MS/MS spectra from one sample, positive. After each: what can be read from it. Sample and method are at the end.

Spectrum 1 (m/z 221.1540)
95.0858 [18][C7H11+] 119.0856 [27][C9H11+] 121.1012 [20] 123.0805 [31] 133.1011 [24][C10H13+ (loss of C4H8O2)] 161.1324 [18][C12H17+ (loss of C2H4O2)] 163.1116 [27][C11H15O+ (loss of C3H6O)] 175.1480 [48][C13H19+ (loss of CH2O2)] 203.1430 [28][C14H19O+ (loss of H2O)] 221.1535 [100][C14H21O2+ (precursor)]
Which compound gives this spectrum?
Ion formula C14H21O2+; adduct and structure open. It comes off at 8.5 min.

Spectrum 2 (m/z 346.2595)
81.0700 [46][C6H9+] 95.0858 [62][C7H11+] 109.1014 [52][C8H13+] 215.1798 [47][C16H23+] 233.1902 [46][C16H25O+] 251.2007 [49][C16H27O2+ (loss of C2H9NO3)] 261.1846 [34][C17H25O2+ (loss of CH11NO3)] 265.2163 [100][C17H29O2+ (loss of CH7NO3)] 279.1956 [56][C17H27O3+ (loss of CH9NO2)] 311.2222 [40][C18H31O4+ (loss of H2O + NH3)]
Best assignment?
Ion formula C18H36NO5+; adduct and structure open. It comes off at 8.5 min.

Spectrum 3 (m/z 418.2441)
95.0858 [50][C7H11+] 97.0651 [100][C6H9O+] 99.0444 [77][C5H7O2+] 109.1014 [49][C8H13+] 111.0442 [41][C6H7O2+] 111.0807 [40][C7H11O+] 113.0600 [47][C6H9O2+] 123.0804 [58] 201.1117 [50][C10H17O4+] 401.2189 [85][C20H33O8+ (loss of NH3)]
What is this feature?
C20H36NO8+; most likely C20H32O8 as [M+NH4]+. No structure assigned. It comes off at 8.5 min.

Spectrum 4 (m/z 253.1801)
81.0699 [20][C6H9+] 95.0857 [25][C7H11+] 109.0650 [19][C7H9O+] 119.0856 [20][C9H11+] 123.0804 [19] 175.1479 [27][C13H19+ (loss of C2H6O3)] 193.1586 [21][C13H21O+ (loss of C2H4O2)] 221.1537 [50][C14H21O2+ (loss of CH4O)] 235.1693 [57][C15H23O2+ (loss of H2O)] 253.1799 [100][C15H25O3+ (precursor)]
What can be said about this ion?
Ion formula C15H25O3+; adduct and structure open. It comes off at 8.5 min.

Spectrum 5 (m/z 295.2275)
69.0698 [27][C5H9+] 81.0700 [32][C6H9+] 95.0857 [43][C7H11+] 97.0651 [34][C6H9O+] 107.0858 [31][C8H11+] 109.1014 [44][C8H13+] 121.1012 [31] 123.0805 [44] 277.2157 [100][C18H29O2+ (loss of H2O)] 295.2263 [78][C18H31O3+ (precursor)]
Annotation?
Ion formula C18H31O3+; adduct and structure open. It comes off at 8.5 min.

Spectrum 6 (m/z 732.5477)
57.0337 [7][C3H5O+] 59.0493 [100][C3H7O+] 99.0808 [3] 115.0755 [5][C6H11O2+] 117.0911 [46][C6H13O2+] 175.1327 [16][C9H19O3+] 233.1749 [6][C12H25O4+]
Best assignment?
PPG (12), CC(O)COC(C)COC(C)COC(C)COC(C)COC(C)COC(C)COC(C)COC(C)COC(C)COC(C)COC(C)CO; C36H74O13, [M+NH4]+. No standard was run. Class: Organooxygen compounds. It comes off at 8.6 min.
Candidates for C36H74O13 [M+NH4]+, with the chance of each: 95% PPG (12), CC(O)COC(C)COC(C)COC(C)COC(C)COC(C)COC(C)COC(C)COC(C)COC(C)COC(C)COC(C)CO; 5% not listed

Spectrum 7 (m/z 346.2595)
81.0700 [46][C6H9+] 95.0857 [72][C7H11+] 109.1014 [54][C8H13+] 215.1799 [40][C16H23+] 233.1902 [38][C16H25O+] 251.2005 [64][C16H27O2+ (loss of C2H9NO3)] 265.2163 [79][C17H29O2+ (loss of CH7NO3)] 279.1956 [85][C17H27O3+ (loss of CH9NO2)] 297.2063 [100][C17H29O4+ (loss of CH7NO)] 311.2227 [42][C18H31O4+ (loss of H2O + NH3)]
What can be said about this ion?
Ion formula C18H36NO5+; adduct and structure open. It comes off at 8.6 min.

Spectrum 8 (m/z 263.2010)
81.0700 [25][C6H9+] 95.0858 [27][C7H11+] 107.0858 [21][C8H11+] 109.1014 [29][C8H13+] 121.1012 [26] 123.0805 [33] 133.1010 [21][C10H13+] 147.1170 [20][C11H15+] 245.1903 [25][C17H25O+ (loss of H2O)] 263.2006 [100][C17H27O2+ (precursor)]
Which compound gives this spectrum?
Ion formula C17H27O2+; adduct and structure open. It comes off at 8.6 min.

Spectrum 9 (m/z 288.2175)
88.0758 [11] 106.0865 [20] 119.0856 [8][C9H11+] 175.1479 [21][C13H19+] 193.1584 [16][C13H21O+ (loss of C2H9NO3)] 203.1429 [7][C14H19O+ (loss of CH11NO3)] 221.1536 [22][C14H21O2+ (loss of CH9NO2)] 239.1639 [7][C14H23O3+ (loss of CH7NO)] 257.1746 [100][C14H25O4+ (loss of CH5N)] 271.1903 [9][C15H27O4+ (loss of NH3)]
Annotation?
Ion formula C15H30NO4+; adduct and structure open. It comes off at 8.6 min.

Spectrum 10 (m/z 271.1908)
81.0700 [11][C6H9+] 95.0857 [18][C7H11+] 109.1013 [14][C8H13+] 119.0856 [19][C9H11+] 137.0959 [14][C9H13O+] 175.1479 [39][C13H19+ (loss of C2H8O4)] 193.1585 [25][C13H21O+ (loss of C2H6O3)] 203.1431 [14][C14H19O+ (loss of CH8O3)] 221.1536 [30][C14H21O2+ (loss of CH6O2)] 257.1747 [100][C14H25O4+ (loss of CH2)]
Best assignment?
Ion formula C15H27O4+; adduct and structure open. It comes off at 8.6 min.

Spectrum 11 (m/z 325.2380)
95.0857 [35][C7H11+] 109.1014 [42][C8H13+] 121.1012 [36] 137.0959 [44][C9H13O+] 151.1480 [37][C11H19+] 177.1273 [28][C12H17O+] 261.2213 [61][C18H29O+ (loss of CH2O2 + H2O)] 279.2319 [49][C18H31O2+ (loss of CH2O2)] 289.2161 [100][C19H29O2+ (loss of 2 H2O)] 307.2278 [64][C19H31O3+ (loss of H2O)]
What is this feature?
Ion formula C19H33O4+; adduct and structure open. It comes off at 8.6 min.

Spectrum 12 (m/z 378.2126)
55.0545 [54][C4H7+] 57.0337 [97][C3H5O+] 71.0491 [54][C4H7O+] 85.0649 [65][C5H9O+] 97.0650 [100][C6H9O+] 99.0443 [97][C5H7O2+] 101.0600 [53][C5H9O2+] 113.0599 [52][C6H9O2+] 115.0755 [50][C6H11O2+] 378.2125 [87][C17H32NO8+ (precursor)]
Which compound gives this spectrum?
Ion formula C17H32NO8+; adduct and structure open. It comes off at 8.7 min.
Candidates for C17H28O8 [M+NH4]+, with the chance of each: 23% C(OCC(COCC1CO1)(COCC1CO1)COCC1CO1)C1CO1; 77% not listed

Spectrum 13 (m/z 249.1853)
95.0857 [8][C7H11+] 109.1013 [8][C8H13+] 133.1010 [8][C10H13+] 147.1167 [7][C11H15+] 163.1480 [9][C12H19+ (loss of C4H6O2)] 189.1635 [7][C14H21+ (loss of C2H4O2)] 203.1792 [9][C15H23+ (loss of CH2O2)] 213.1635 [19][C16H21+ (loss of 2 H2O)] 231.1744 [16][C16H23O+ (loss of H2O)] 249.1848 [100][C16H25O2+ (precursor)]
Annotation?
Ion formula C16H25O2+; adduct and structure open. It comes off at 8.7 min.

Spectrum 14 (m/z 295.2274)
69.0698 [15][C5H9+] 95.0857 [24][C7H11+] 109.1014 [29][C8H13+] 121.1012 [15] 123.1169 [16][C9H15+] 135.1166 [14][C10H15+] 137.0595 [17][C8H9O2+] 191.1791 [18][C14H23+] 277.2159 [28][C18H29O2+ (loss of H2O)] 295.2266 [100][C18H31O3+ (precursor)]
What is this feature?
Ion formula C18H31O3+; adduct and structure open. It comes off at 8.7 min.

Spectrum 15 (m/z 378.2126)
55.0545 [49][C4H7+] 57.0337 [69][C3H5O+] 71.0492 [48][C4H7O+] 85.0649 [49][C5H9O+] 97.0651 [100][C6H9O+] 99.0444 [98][C5H7O2+] 101.0601 [51][C5H9O2+] 113.0600 [50][C6H9O2+] 115.0756 [51][C6H11O2+] 243.1591 [65][C13H23O4+]
What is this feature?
Ion formula C17H32NO8+; adduct and structure open. It comes off at 8.8 min.

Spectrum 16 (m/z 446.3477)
95.0859 [19][C7H11+] 97.0650 [26][C6H9O+] 98.0967 [74][C6H12N+] 99.0444 [21][C5H7O2+] 109.1013 [17][C8H13+] 123.0805 [24] 210.1489 [17][C12H20NO2+] 236.1494 [70][C10H22NO5+] 428.3280 [25] 446.3448 [100][C24H48NO6+ (precursor)]
Best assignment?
lyso-DGTS or lyso-DGTA betaine lipid; LDGTS 14:0; C24H47NO6; [M+H]+. It comes off at 8.8 min.

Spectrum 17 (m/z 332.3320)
58.0653 [14][C3H8N+] 91.0544 [40][C7H7+] 95.0857 [4][C7H11+] 121.1013 [3] 187.1479 [9] 205.1586 [7] 237.1850 [14] 240.2685 [21][C16H34N+ (loss of C7H8)] 283.1906 [3] 332.3313 [100][C23H42N+ (precursor)]
Best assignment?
Ion formula C23H42N+; adduct and structure open. Class: Benzene and substituted derivatives. It comes off at 8.8 min.

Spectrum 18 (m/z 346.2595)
81.0700 [30][C6H9+] 95.0858 [42][C7H11+] 97.0651 [31][C6H9O+] 109.1014 [31][C8H13+] 111.0442 [31][C6H7O2+] 113.0598 [32][C6H9O2+] 121.1011 [26] 251.2009 [26][C16H27O2+ (loss of C2H9NO3)] 279.1957 [55][C17H27O3+ (loss of CH9NO2)] 297.2064 [100][C17H29O4+ (loss of CH7NO)]
Best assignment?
C18H36NO5+; most likely C18H32O5 as [M+NH4]+. No structure assigned. It comes off at 8.8 min.

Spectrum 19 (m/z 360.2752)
81.0700 [62][C6H9+] 95.0858 [83][C7H11+] 109.1015 [62][C8H13+] 123.1169 [40][C9H15+] 247.2058 [44][C17H27O+] 265.2161 [52][C17H29O2+ (loss of C2H9NO3)] 275.2007 [46][C18H27O2+ (loss of CH11NO3)] 279.2319 [100][C18H31O2+ (loss of CH7NO3)] 293.2112 [87][C18H29O3+ (loss of CH9NO2)] 325.2381 [56][C19H33O4+ (loss of H2O + NH3)]
Which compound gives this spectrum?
Ion formula C19H38NO5+; adduct and structure open. It comes off at 8.8 min.

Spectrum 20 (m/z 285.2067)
95.0858 [11][C7H11+] 109.1014 [8][C8H13+] 133.1011 [12][C10H13+] 189.1635 [21][C14H21+ (loss of C2H8O4)] 207.1743 [16][C14H23O+ (loss of C2H6O3)] 217.1588 [10][C15H21O+ (loss of CH8O3)] 235.1694 [100][C15H23O2+ (loss of CH6O2)] 253.1799 [18][C15H25O3+ (loss of CH4O)] 267.1964 [9][C16H27O3+ (loss of H2O)] 271.1904 [14][C15H27O4+ (loss of CH2)]
Annotation?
C16H29O4+; most likely C16H28O4 as [M+H]+. No structure assigned. It comes off at 8.8 min.

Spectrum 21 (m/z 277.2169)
71.0855 [18][C5H11+] 81.0700 [17][C6H9+] 89.0599 [37] 95.0857 [22][C7H11+] 107.0858 [17][C8H11+] 109.1014 [24][C8H13+] 121.1012 [18] 149.1324 [18][C11H17+] 249.2216 [27][C17H29O+ (loss of CO)] 277.2173 [100][C18H29O2+ (precursor)]
Which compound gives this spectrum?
Ion formula C18H29O2+; adduct and structure open. It comes off at 8.8 min.

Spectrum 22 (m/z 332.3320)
58.0653 [12][C3H8N+] 91.0544 [36][C7H7+] 95.0858 [6][C7H11+] 101.0601 [4] 109.1014 [5][C8H13+] 187.1481 [5] 195.1742 [6] 237.1851 [10] 240.2686 [21][C16H34N+ (loss of C7H8)] 332.3316 [100][C23H42N+ (precursor)]
Which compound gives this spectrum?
Ion formula C23H42N+; adduct and structure open. Class: Benzene and substituted derivatives. It comes off at 8.9 min.

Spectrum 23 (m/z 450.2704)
55.0546 [39][C4H7+] 57.0338 [35][C3H5O+] 95.0858 [43][C7H11+] 97.0651 [100][C6H9O+] 99.0443 [92][C5H7O2+] 101.0600 [35][C5H9O2+] 111.0807 [35][C7H11O+] 113.0600 [69][C6H9O2+] 115.0756 [28][C6H11O2+] 123.0805 [35]
Which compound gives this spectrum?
C21H40NO9+; most likely C21H36O9 as [M+NH4]+. No structure assigned. It comes off at 8.9 min.

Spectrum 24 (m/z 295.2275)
69.0699 [23][C5H9+] 95.0858 [34][C7H11+] 107.0858 [22][C8H11+] 109.1014 [66][C8H13+] 121.1013 [23] 123.0805 [21] 137.0960 [23][C9H13O+] 149.1325 [100][C11H17+] 277.2164 [81][C18H29O2+ (loss of H2O)] 295.2271 [72][C18H31O3+ (precursor)]
What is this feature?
Ion formula C18H31O3+; adduct and structure open. It comes off at 8.9 min.

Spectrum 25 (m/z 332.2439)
91.0544 [21][C7H7+] 95.0858 [8][C7H11+] 97.0651 [8][C6H9O+] 181.1585 [24][C12H21O+] 195.1741 [9][C13H23O+] 223.1694 [8][C14H23O2+] 240.2686 [11] 251.1640 [25][C15H23O3+ (loss of C2H11NO2)] 269.1747 [100][C15H25O4+ (loss of C2H9NO)] 283.1907 [24][C16H27O4+ (loss of CH7NO)]
Annotation?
Ion formula C17H34NO5+; adduct and structure open. It comes off at 8.9 min.

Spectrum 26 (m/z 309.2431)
69.0699 [42][C5H9+] 83.0856 [25][C6H11+] 95.0857 [28][C7H11+] 109.1014 [36][C8H13+] 121.1013 [24] 123.0806 [29] 123.1169 [23][C9H15+] 193.1222 [100][C12H17O2+] 291.2320 [51][C19H31O2+ (loss of H2O)] 309.2416 [33][C19H33O3+ (precursor)]
Best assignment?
Ion formula C19H33O3+; adduct and structure open. It comes off at 8.9 min.

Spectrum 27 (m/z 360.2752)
81.0700 [51][C6H9+] 95.0858 [74][C7H11+] 97.0651 [66][C6H9O+] 109.1015 [65][C8H13+] 113.0599 [46][C6H9O2+] 265.2166 [52][C17H29O2+ (loss of C2H9NO3)] 275.2010 [41][C18H27O2+ (loss of CH11NO3)] 279.2320 [46][C18H31O2+ (loss of CH7NO3)] 293.2112 [95][C18H29O3+ (loss of CH9NO2)] 311.2220 [100][C18H31O4+ (loss of CH7NO)]
Annotation?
C19H38NO5+; most likely C19H34O5 as [M+NH4]+. No structure assigned. It comes off at 9.0 min.

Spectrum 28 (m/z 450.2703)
55.0545 [34][C4H7+] 57.0338 [27][C3H5O+] 71.0492 [28][C4H7O+] 95.0858 [38][C7H11+] 97.0651 [100][C6H9O+] 99.0444 [87][C5H7O2+] 101.0601 [31][C5H9O2+] 111.0807 [32][C7H11O+] 113.0599 [79][C6H9O2+] 123.0804 [33]
Best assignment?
C21H40NO9+; most likely C21H36O9 as [M+NH4]+. No structure assigned. It comes off at 9.0 min.

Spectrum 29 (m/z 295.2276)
95.0858 [61][C7H11+] 107.0858 [33][C8H11+] 109.1014 [85][C8H13+] 121.1013 [35] 123.0805 [42] 123.1169 [36][C9H15+] 137.0960 [42][C9H13O+] 149.1325 [89][C11H17+] 277.2163 [83][C18H29O2+ (loss of H2O)] 295.2262 [100][C18H31O3+ (precursor)]
Best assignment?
Ion formula C18H31O3+; adduct and structure open. It comes off at 9.0 min.

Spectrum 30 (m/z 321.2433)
81.0700 [26][C6H9+] 95.0858 [41][C7H11+] 107.0858 [46][C8H11+] 109.1015 [69][C8H13+] 121.1013 [31] 123.1170 [46][C9H15+] 149.1325 [91][C11H17+] 285.2211 [36][C20H29O+ (loss of 2 H2O)] 303.2317 [100][C20H31O2+ (loss of H2O)] 321.2437 [40][C20H33O3+ (precursor)]
What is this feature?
C20H33O3+; most likely C20H32O3 as [M+H]+. No structure assigned. Class: Prenol lipids. It comes off at 9.0 min.

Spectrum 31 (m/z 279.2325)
69.0699 [15][C5H9+] 95.0858 [21][C7H11+] 109.1014 [37][C8H13+] 121.1013 [20] 137.0959 [62][C9H13O+] 139.1116 [17][C9H15O+] 149.1325 [17][C11H17+] 223.0755 [16] 261.2213 [17][C18H29O+ (loss of H2O)] 279.2317 [100][C18H31O2+ (precursor)]
Annotation?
Ion formula C18H31O2+; adduct and structure open. It comes off at 9.1 min.

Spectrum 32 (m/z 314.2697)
69.0699 [13][C5H9+] 95.0858 [16][C7H11+] 109.1014 [49][C8H13+] 123.1169 [13][C9H15+] 137.0959 [17][C9H13O+] 149.1325 [22][C11H17+] 233.2266 [16][C17H29+ (loss of CH7NO3)] 261.2214 [14][C18H29O+ (loss of 2 H2O + NH3)] 279.2320 [100][C18H31O2+ (loss of H2O + NH3)] 297.2426 [50][C18H33O3+ (loss of NH3)]
Best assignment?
Ion formula C18H36NO3+; adduct and structure open. It comes off at 9.1 min.

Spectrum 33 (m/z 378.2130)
55.0545 [41][C4H7+] 57.0338 [52][C3H5O+] 95.0858 [41][C7H11+] 97.0651 [100][C6H9O+] 99.0444 [86][C5H7O2+] 101.0601 [47][C5H9O2+] 111.0806 [42][C7H11O+] 113.0599 [49][C6H9O2+] 115.0756 [43][C6H11O2+] 123.0804 [42]
Annotation?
Ion formula C17H32NO8+; adduct and structure open. It comes off at 9.1 min.
Candidates for C17H28O8 [M+NH4]+, with the chance of each: 23% C(OCC(COCC1CO1)(COCC1CO1)COCC1CO1)C1CO1; 77% not listed

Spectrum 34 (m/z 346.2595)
81.0700 [26][C6H9+] 95.0858 [32][C7H11+] 109.1014 [30][C8H13+] 121.1012 [17] 139.0752 [27][C8H11O2+] 201.1635 [49][C15H21+] 219.1744 [45][C15H23O+] 251.2006 [100][C16H27O2+ (loss of C2H9NO3)] 265.1798 [29][C16H25O3+ (loss of C2H11NO2)] 297.2065 [35][C17H29O4+ (loss of CH7NO)]
What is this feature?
Ion formula C18H36NO5+; adduct and structure open. It comes off at 9.1 min.

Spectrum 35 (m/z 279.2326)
69.0699 [17][C5H9+] 81.0700 [18][C6H9+] 95.0858 [27][C7H11+] 109.1015 [40][C8H13+] 121.1013 [20] 137.0960 [56][C9H13O+] 139.1117 [16][C9H15O+] 247.1694 [21] 261.2211 [16][C18H29O+ (loss of H2O)] 279.2317 [100][C18H31O2+ (precursor)]
Best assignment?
Ion formula C18H31O2+; adduct and structure open. It comes off at 9.1 min.

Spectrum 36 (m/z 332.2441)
91.0544 [7][C7H7+] 95.0858 [7][C7H11+] 111.0443 [14][C6H7O2+] 121.1012 [5] 169.0861 [5][C9H13O3+] 195.1742 [25][C13H23O+] 223.1694 [10][C14H23O2+] 251.1641 [25][C15H23O3+ (loss of C2H11NO2)] 269.1747 [100][C15H25O4+ (loss of C2H9NO)] 283.1905 [21][C16H27O4+ (loss of CH7NO)]
What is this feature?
Ion formula C17H34NO5+; adduct and structure open. It comes off at 9.2 min.

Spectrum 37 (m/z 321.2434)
81.0700 [47][C6H9+] 95.0858 [63][C7H11+] 107.0858 [40][C8H11+] 109.1014 [76][C8H13+] 121.1013 [51] 123.0806 [40] 123.1170 [42][C9H15+] 149.1325 [44][C11H17+] 303.2323 [100][C20H31O2+ (loss of H2O)] 321.2429 [59][C20H33O3+ (precursor)]
Identity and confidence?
Ion formula C20H33O3+; adduct and structure open. It comes off at 9.2 min.

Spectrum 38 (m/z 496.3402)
60.0810 [5][C3H10N+] 86.0965 [17][C5H12N+] 95.0858 [2] 104.1073 [88][C5H14NO+] 124.9999 [6][C2H6O4P+] 184.0732 [100][C5H15NO4P+] 313.2740 [3] 478.3287 [8][C24H49NO6P+ (loss of H2O)] 496.3395 [32][C24H51NO7P+ (precursor)]
What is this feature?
LPC 16:0, C24H50NO7P, [M+H]+; lysophosphatidylcholine by its class-specific fragments. It comes off at 9.2 min.

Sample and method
Source given for the study: environmental samples
Instrument: Q Exactive
Material: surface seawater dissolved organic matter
Setting: pier surface seawater
Extract: solid phase extraction (PPL)
Method: positive mode, MS2 DDA, Q Exactive
Study: DOM Inter-Lab LC-MS/MS study - SIO DOM sample
Tags: DOM, LC-MS/MS, Inter-Lab comparison
Accession: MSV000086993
